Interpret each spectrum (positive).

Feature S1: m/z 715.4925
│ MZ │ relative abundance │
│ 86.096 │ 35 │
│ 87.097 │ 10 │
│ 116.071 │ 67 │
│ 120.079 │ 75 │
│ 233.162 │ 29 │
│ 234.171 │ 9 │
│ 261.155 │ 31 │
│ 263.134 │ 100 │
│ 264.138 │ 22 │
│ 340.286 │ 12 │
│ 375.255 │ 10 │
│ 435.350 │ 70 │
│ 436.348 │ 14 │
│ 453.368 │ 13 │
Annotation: Ion C40H67N4O7+, likely [M+H]+ of C40H66N4O7; structure open. Likely class: Polypeptides. Estimated probability 0.94. Retention 496 s.
Peak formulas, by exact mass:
  86.096: C5H12N+
  116.071: C5H10NO2+
  234.171: C11H24NO4+
  261.155: C10H21N4O4+
  263.134: C9H19N4O5+
  375.255: C24H31N4+
  453.368: C26H49N2O4+

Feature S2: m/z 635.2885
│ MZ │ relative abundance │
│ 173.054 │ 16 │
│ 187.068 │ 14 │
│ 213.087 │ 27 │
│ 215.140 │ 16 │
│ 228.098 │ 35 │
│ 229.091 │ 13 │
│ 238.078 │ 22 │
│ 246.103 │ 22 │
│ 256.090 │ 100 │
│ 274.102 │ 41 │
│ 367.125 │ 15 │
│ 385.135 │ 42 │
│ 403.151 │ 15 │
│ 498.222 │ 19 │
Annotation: Ion C25H43N6O13+, likely [M+H]+ of C25H42N6O13; structure open. Likely class: Polypeptides. Estimated probability 0.90. Retention 159 s.
Peak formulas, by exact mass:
  215.140: C10H19N2O3+
  228.098: C9H14N3O4+
  238.078: C5H12N5O6+
  274.102: C10H16N3O6+

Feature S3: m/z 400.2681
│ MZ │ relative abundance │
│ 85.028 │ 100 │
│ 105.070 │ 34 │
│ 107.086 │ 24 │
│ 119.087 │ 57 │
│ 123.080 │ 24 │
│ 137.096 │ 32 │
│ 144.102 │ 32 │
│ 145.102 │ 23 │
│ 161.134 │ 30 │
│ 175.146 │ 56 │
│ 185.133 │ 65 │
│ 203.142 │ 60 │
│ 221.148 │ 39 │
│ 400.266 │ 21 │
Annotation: CAR 14:2;O2, C21H37NO6, [M+H]+; acylcarnitine by its class-specific fragments. Retention 297 s.
Peak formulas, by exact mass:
  85.028: C4H5O2+
  105.070: C8H9+
  107.086: C8H11+
  123.080: C8H11O+
  137.096: C9H13O+
  144.102: C7H14NO2+
  145.102: C11H13+
  185.133: C14H17+
  203.142: C14H19O+
  400.266: C21H38NO6+ precursor

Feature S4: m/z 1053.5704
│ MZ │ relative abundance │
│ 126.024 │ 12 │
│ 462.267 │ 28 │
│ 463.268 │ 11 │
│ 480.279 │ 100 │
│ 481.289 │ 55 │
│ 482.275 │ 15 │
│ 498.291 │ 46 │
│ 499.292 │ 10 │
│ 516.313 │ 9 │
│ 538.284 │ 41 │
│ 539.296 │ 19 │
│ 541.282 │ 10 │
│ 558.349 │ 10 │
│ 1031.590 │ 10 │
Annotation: The ion is C52H90N2NaO14S2+. Estimated probability 0.96. Retention 243 s.
Peak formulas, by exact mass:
  126.024: C5H6N2S+•

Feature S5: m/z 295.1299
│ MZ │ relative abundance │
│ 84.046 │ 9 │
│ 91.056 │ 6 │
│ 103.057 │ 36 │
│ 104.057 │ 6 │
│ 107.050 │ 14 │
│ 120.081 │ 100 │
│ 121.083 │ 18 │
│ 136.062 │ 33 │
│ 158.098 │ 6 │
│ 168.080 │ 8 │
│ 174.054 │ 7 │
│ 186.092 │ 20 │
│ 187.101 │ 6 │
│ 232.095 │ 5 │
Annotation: Ion C14H19N2O5+, likely [M+H]+ of C14H18N2O5; structure open. Likely class: Carboxylic acids and derivatives. Estimated probability 0.94. Retention 160 s.
Peak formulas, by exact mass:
  120.081: C8H10N+
  136.062: C7H8N2O+•
  168.080: C12H10N+
  174.054: C10H8NO2+
  186.092: C12H12NO+
  232.095: C13H14NO3+ (CH5NO2 lost)
Chance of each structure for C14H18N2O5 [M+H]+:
  Glutamylphenylalanine, NC(CCC(=O)NC(Cc1ccccc1)C(=O)O)C(=O)O (0.28)
  not listed (0.72)

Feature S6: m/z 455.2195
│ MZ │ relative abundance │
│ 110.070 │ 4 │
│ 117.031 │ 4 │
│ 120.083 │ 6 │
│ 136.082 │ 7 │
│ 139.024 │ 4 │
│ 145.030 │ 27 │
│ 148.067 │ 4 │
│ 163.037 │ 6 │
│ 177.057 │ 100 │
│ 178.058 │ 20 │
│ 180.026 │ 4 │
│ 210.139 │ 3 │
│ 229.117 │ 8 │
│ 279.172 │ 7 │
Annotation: Ion C25H31N2O6+, likely [M+H]+ of C25H30N2O6; structure open. Likely class: Cinnamic acids and derivatives. Estimated probability 0.94. Retention 271 s.
Peak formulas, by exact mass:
  177.057: C13H7N+•
  229.117: C10H17N2O4+
  279.172: C20H23O+
Chance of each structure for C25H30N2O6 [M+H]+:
  COc1cc(C=CC(=O)NCCCCCNC(=O)C=Cc2ccc(O)c(OC)c2)ccc1O (in silico) (0.21)
  not listed (0.79)

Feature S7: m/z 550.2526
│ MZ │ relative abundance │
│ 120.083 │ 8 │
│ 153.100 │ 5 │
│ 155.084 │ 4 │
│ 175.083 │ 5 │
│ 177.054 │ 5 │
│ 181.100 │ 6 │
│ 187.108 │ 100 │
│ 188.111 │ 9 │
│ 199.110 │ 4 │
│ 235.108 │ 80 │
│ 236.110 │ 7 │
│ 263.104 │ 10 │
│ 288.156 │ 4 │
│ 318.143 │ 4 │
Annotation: Ion C25H36N5O9+, likely [M+H]+ of C25H35N5O9; structure open. Likely class: Polypeptides. Estimated probability 0.96. Retention 181 s.
Peak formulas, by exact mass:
  175.083: C5H11N4O3+
  177.054: C10H9O3+
  181.100: C14H13+
  187.108: C8H15N2O3+
  235.108: C12H15N2O3+
Chance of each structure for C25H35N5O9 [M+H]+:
  CC(NC(=O)C1CCCN1C(=O)C(NC(=O)C(Cc1ccccc1)NC(=O)C(N)CC(=O)O)C(C)O)C(=O)O (in silico) (0.21)
  not listed (0.79)

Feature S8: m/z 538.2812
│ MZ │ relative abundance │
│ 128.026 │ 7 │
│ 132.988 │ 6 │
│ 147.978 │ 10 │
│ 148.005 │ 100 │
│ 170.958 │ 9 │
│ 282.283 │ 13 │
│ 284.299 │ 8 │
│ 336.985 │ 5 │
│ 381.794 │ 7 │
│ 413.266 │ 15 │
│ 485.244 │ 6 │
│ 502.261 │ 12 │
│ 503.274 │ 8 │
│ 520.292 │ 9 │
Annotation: The ion is C26H45NNaO7S+. Likely class: Steroids and steroid derivatives. Estimated probability 0.98. Retention 792 s.
Peak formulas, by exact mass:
  148.005: C4H6NO3S+
  170.958: C2H3O7S+

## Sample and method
Species: Mus musculus
Acquired on: maXis
Preparation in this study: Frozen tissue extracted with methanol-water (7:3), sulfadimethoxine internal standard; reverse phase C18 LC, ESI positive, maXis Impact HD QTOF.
Health: healthy
Treatment: vehicle gavage
Extract: methanol-water (7:3)
Background: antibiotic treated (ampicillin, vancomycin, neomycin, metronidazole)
Material: ileum
Method: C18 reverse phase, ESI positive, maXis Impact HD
Data set: Antibiotic Mice All Tissue
